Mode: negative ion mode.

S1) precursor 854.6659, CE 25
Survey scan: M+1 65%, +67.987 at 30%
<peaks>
281.249[100.0] [C18H33O2-]
393.373[44.3] [C26H49O2-]
854.667[23.4] [C49H93NO8P- (precursor)]
378.916[13.6]
140.011[8.8] [C2H7NO4P-]
</peaks>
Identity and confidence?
The ion is C49H93NO8P-. Likely class: Glycerophospholipids. Estimated probability 0.99. Elutes at 13.9 min.

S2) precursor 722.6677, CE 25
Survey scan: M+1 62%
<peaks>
676.662[100.0] [C44H86NO3- loss of CH2O2]
420.420[17.7] [C28H54NO-]
646.652[9.4] [C43H84NO2- loss of C2H4O3]
237.222[7.4] [C16H29O-]
349.098[6.9]
693.947[6.5]
256.040[6.4]
</peaks>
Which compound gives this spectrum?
The ion is C45H88NO5-. Likely class: Sphingolipids. Estimated probability 1.00. Elutes at 14.9 min.

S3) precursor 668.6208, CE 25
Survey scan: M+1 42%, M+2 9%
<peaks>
622.614[100.0] [C40H80NO3- loss of CH2O2]
364.360[10.8]
574.594[6.1] [C39H76NO- loss of C2H6O4]
590.591[4.6]
622.511[4.0]
383.301[3.6]
220.905[3.4]
</peaks>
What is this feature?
The ion is C41H82NO5-. Likely class: Sphingolipids. Estimated probability 1.00. Elutes at 13.4 min.

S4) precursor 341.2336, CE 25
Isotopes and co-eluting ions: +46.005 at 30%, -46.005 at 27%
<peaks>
297.243[100.0] [C18H33O3- loss of CO2]
341.234[28.7] [C19H33O5- (precursor)]
75.007[27.0]
249.093[17.1]
181.062[15.9]
271.054[15.5]
</peaks>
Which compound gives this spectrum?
The ion is C19H33O5-. Estimated probability 0.93. Elutes at 15.0 min.

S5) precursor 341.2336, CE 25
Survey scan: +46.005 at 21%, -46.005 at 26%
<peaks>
297.244[100.0] [C18H33O3- loss of CO2]
75.007[41.9]
341.236[36.0] [C19H33O5- (precursor)]
236.736[26.8]
172.996[22.8]
</peaks>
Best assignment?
The ion is C19H33O5-. Estimated probability 0.96. Elutes at 22.8 min.

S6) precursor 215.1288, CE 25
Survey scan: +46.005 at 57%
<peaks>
215.129[100.0] [C11H19O4- (precursor)]
197.118[26.7] [C11H17O3- loss of H2O]
153.128[20.2] [C10H17O- loss of CH2O3]
125.872[11.0]
75.007[8.6]
80.915[7.7]
168.792[6.7]
</peaks>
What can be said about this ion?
Ion C11H19O4-, likely [M-H]- of C11H20O4; structure open. Likely class: Fatty Acyls. Estimated probability 0.97. Elutes at 22.9 min.
Ranked candidates for C11H20O4 [M-H]-: 0.30 Undecanedioic acid, O=C(O)CCCCCCCCCC(=O)O | 0.70 none of these

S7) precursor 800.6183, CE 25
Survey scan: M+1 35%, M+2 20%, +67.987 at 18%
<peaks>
281.249[100.0] [C18H33O2-]
339.327[30.0] [C22H43O2-]
337.312[15.4] [C22H41O2-]
800.610[14.7] [C45H87NO8P- (precursor)]
536.374[5.1]
283.264[4.2] [C18H35O2-]
</peaks>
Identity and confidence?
Ion C45H87NO8P-, likely [M-H]- of C45H88NO8P; structure open. Likely class: Glycerophospholipids. Estimated probability 0.99. Elutes at 13.0 min.

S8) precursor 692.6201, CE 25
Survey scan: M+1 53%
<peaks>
646.614[100.0] [C42H80NO3- loss of CH2O2]
390.374[23.6] [C26H48NO-]
237.222[7.4] [C16H29O-]
616.604[7.4] [C41H78NO2- loss of C2H4O3]
364.358[6.3] [C24H46NO-]
365.342[5.3] [C24H45O2-]
263.237[5.1] [C18H31O-]
347.332[3.8]
614.591[3.6]
406.367[3.2]
646.724[3.2]
</peaks>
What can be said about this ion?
The ion is C43H82NO5-. Likely class: Sphingolipids. Estimated probability 1.00. Elutes at 13.0 min.

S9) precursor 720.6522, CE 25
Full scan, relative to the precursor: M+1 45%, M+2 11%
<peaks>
674.645[100.0] [C44H84NO3- loss of CH2O2]
418.405[24.3] [C28H52NO-]
642.618[10.7] [C43H80NO2- loss of C2H6O3]
381.920[9.2]
392.390[8.3] [C26H50NO-]
419.206[7.4]
284.704[7.2]
129.084[6.7]
143.132[6.7]
</peaks>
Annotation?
The ion is C45H86NO5-. Likely class: Sphingolipids. Estimated probability 1.00. Elutes at 14.0 min.

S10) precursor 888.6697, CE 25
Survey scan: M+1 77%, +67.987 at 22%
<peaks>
337.312[100.0]
828.650[91.3] [C47H91NO8P- loss of C2H4O2]
365.341[90.5] [C24H45O2-]
255.233[87.1] [C16H31O2-]
281.248[64.0] [C18H33O2-]
298.701[38.8]
408.247[36.5]
364.413[35.2]
275.204[31.9]
186.953[27.9]
</peaks>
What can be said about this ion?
PC 16:0_24:1, C48H94NO8P, [M+HCOO]-; phosphatidylcholine by its class-specific fragments. Chain lengths come from the fragments; sn-positions and double-bond positions are open. Elutes at 12.9 min.

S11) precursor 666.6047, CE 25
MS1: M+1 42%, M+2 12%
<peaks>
620.599[100.0] [C40H78NO3- loss of CH2O2]
241.217[25.0] [C15H29O2-]
364.360[20.9]
152.995[12.0]
237.223[12.0] [C16H29O-]
377.210[10.9]
338.345[7.8]
263.239[7.2]
590.588[6.8] [C39H76NO2- loss of C2H4O3]
78.957[6.2]
395.223[5.9]
288.294[5.7]
380.353[5.7] [C24H46NO2-]
280.091[4.8]
</peaks>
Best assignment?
The ion is C41H80NO5-. Likely class: Sphingolipids. Estimated probability 1.00. Elutes at 13.0 min.

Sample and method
Organism: Homo sapiens
Mass spectrometer: Thermo Q Exactive Orbitrap
This injection: blank injection
Sample: material: renal cancer cells; method: negative ion mode; medium: DMEM with 10% fetal bovine serum; genotype: control shRNA (shNC); strain: RCC4; extract: methanol-chloroform lipid extraction
Title: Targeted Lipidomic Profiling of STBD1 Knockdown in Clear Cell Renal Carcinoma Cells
